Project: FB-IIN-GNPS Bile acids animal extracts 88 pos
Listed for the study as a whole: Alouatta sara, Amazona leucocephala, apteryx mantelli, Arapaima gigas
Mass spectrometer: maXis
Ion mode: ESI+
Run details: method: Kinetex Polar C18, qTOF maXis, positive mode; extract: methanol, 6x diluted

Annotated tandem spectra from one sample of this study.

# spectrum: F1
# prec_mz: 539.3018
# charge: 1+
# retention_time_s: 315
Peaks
441.3322 <100> C27H46NaO3+ (loss of H2O4S)
459.3489 <26>
442.3401 <24> C27H47NaO3+•
460.3482 <15>
107.0845 <14>
381.3095 <12>
506.3303 <10>
215.1792 <9> C16H23+
161.1322 <9> C12H17+
250.1115 <8>
186.1412 <7>
149.1304 <6>
384.3315 <5>
Result: C27H48NaO7S+; most likely C27H48O7S as [M+Na]+. No structure assigned. Likely class: Steroids and steroid derivatives. (p = 0.95)

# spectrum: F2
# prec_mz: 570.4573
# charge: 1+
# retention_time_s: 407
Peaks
133.0859 <100> C6H13O3+
371.2280 <60> C16H35O9+ (loss of C13H29N)
177.1127 <53> C8H17O4+
221.1392 <12> C10H21O5+
134.0882 <10>
327.1969 <10>
283.1729 <10>
531.2628 <9>
372.2307 <6>
239.1468 <6>
178.1148 <6>
195.1212 <5>
570.4656 <3>
222.1451 <2>
131.0711 <2>
179.1136 <2>
177.0749 <2>
285.1714 <2>
509.2774 <2>
543.2520 <2>
Result: C29H64NO9+; most likely C29H60O9 as [M+NH4]+. No structure assigned. Likely class: Organooxygen compounds. (p = 0.90).
Ranked candidates for C29H60O9 [M+NH4]+: CCCCCCCCCCCC(C)OCCOCCOCCOCCOCCOCCOCCOCCO: 0.27; CCCCCCCCCCCCCOCCOCCOCCOCCOCCOCCOCCOCCO: 0.18; something else: 0.55

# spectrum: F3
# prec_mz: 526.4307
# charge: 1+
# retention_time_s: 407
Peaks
133.0858 <100>
327.2016 <79> C14H31O8+ (loss of C13H29N)
177.1118 <40>
283.1748 <13> C12H27O7+
328.2005 <12>
239.1486 <9> C10H23O6+
221.1371 <9>
375.1730 <7>
431.2365 <4>
134.0879 <3>
195.1243 <3>
151.0982 <3>
268.2973 <2>
329.2042 <2>
178.1144 <2>
393.1887 <2>
Result: C27H60NO8+; most likely C27H56O8 as [M+NH4]+. No structure assigned. Likely class: Organooxygen compounds. (p = 0.98).
Ranked candidates for C27H56O8 [M+NH4]+: CCCCCCCCCCCCCOCCOCCOCCOCCOCCOCCOCCO: 0.17; CCCCCCCCCCCC(C)OCCOCCOCCOCCOCCOCCOCCO (in silico): 0.09; something else: 0.74

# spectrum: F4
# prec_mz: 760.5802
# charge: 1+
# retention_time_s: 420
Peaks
184.0735 <100> C5H15NO4P+
133.0862 <35>
547.3306 <15>
177.1098 <14>
760.5779 <11> C42H83NO8P+ (precursor)
197.2299 <6>
186.0717 <6>
463.2079 <6>
185.0732 <5>
124.9997 <5> C2H6O4P+
504.2938 <5>
602.0354 <5>
221.1367 <5>
283.1769 <5>
548.3328 <5>
417.2024 <5> C20H34O7P+
Result: PC 34:1, C42H82NO8P, [M+H]+; phosphatidylcholine by its class-specific fragments. Sum composition; the individual chains are not resolved.

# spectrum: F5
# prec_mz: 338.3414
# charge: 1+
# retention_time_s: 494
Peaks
135.1165 <100> C10H15+
338.3419 <80> C22H44NO+ (precursor)
121.1013 <66> C9H13+
107.0859 <64> C8H11+
97.1020 <64> C7H13+
109.1013 <57> C8H13+
114.0915 <56> C6H12NO+
149.1325 <55> C11H17+ (loss of C11H27NO)
303.3043 <54> C22H39+ (loss of H2O + NH3)
111.0809 <53>
100.0761 <50> C5H10NO+
95.0859 <50> C7H11+
139.1122 <43> C9H15O+ (loss of C13H29N)
125.0960 <40> C8H13O+
321.3169 <40> C22H41O+ (loss of NH3)
111.1161 <39> C8H15+
163.1481 <37> C12H19+ (loss of C10H25NO)
128.1068 <34> C7H14NO+
97.0656 <33>
177.1645 <33> C13H21+ (loss of C9H23NO)
296.3306 <28> C20H42N+ (loss of C2H2O)
142.1224 <24> C8H16NO+ (loss of C14H28)
123.1165 <22> C9H15+
153.1276 <20> C10H17O+ (loss of C12H27N)
184.1688 <20> C11H22NO+ (loss of C11H22)
191.1794 <19>
198.1868 <17>
167.1445 <17>
Result: [M+H]+ of FA 22:1 amide, C22H43NO; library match, given at the level the spectrum supports. The chain is known only by its carbons and double bonds. Belongs to fatty acid amide.

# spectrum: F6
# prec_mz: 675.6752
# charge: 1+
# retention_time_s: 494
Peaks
338.3419 <100> C22H44NO+
321.3156 <34> C22H41O+
339.3440 <25>
303.3038 <19> C22H39+
135.1167 <7> C10H15+
149.1325 <7> C11H17+
322.3176 <6>
163.1478 <5> C12H19+
304.3076 <5>
177.1621 <5>
184.1694 <5> C11H22NO+
128.1069 <5> C7H14NO+
97.1020 <4> C7H13+
142.1228 <4> C8H16NO+
111.1172 <4> C8H15+
123.1167 <4>
114.0914 <4>
198.1865 <4>
282.2779 <4>
191.1786 <4>
139.1119 <4>
226.2164 <4>
212.1998 <3>
240.2329 <3>
156.1380 <3>
125.1322 <3>
170.1529 <3>
109.1010 <3>
Result: Composition C44H87N2O2+; not identified further. Likely class: Fatty Acyls. (p = 0.99)

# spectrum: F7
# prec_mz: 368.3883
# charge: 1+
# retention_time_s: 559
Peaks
368.3868 <100> C24H50NO+ (precursor)
102.0920 <11> C5H12NO+
163.1451 <7>
284.3062 <4>
97.1027 <4>
111.0815 <3> C7H11O+
Result: Composition C24H50NO+; not identified further. (p = 0.93)

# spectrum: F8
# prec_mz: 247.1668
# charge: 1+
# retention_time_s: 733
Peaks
124.0868 <100> C6H10N3+ (loss of C6H9N3)
148.0871 <31> C8H10N3+ (loss of C4H9N3)
165.1149 <10>
189.1110 <8>
107.0614 <7> C6H7N2+ (loss of C6H12N4)
206.1380 <4>
149.0880 <3>
125.0893 <2>
Result: Composition C12H19N6+; not identified further. This ion alone may not settle the call. (p = 0.96)

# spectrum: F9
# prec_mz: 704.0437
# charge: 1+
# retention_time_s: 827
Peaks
644.0118 <100> C18H18ClF3NO19+ (loss of CH4N2O)
645.0121 <20> C16H18ClF2N3O20+•
602.0262 <19> C19H15F3NO18+ (loss of H7ClN2O2)
646.0120 <7>
685.9833 <6>
517.0930 <5>
540.0237 <5>
Result: C19H22ClF3N3O20+ fits the precursor and fragments; [M+H]+ of C19H21ClF3N3O20. Structure not assigned.
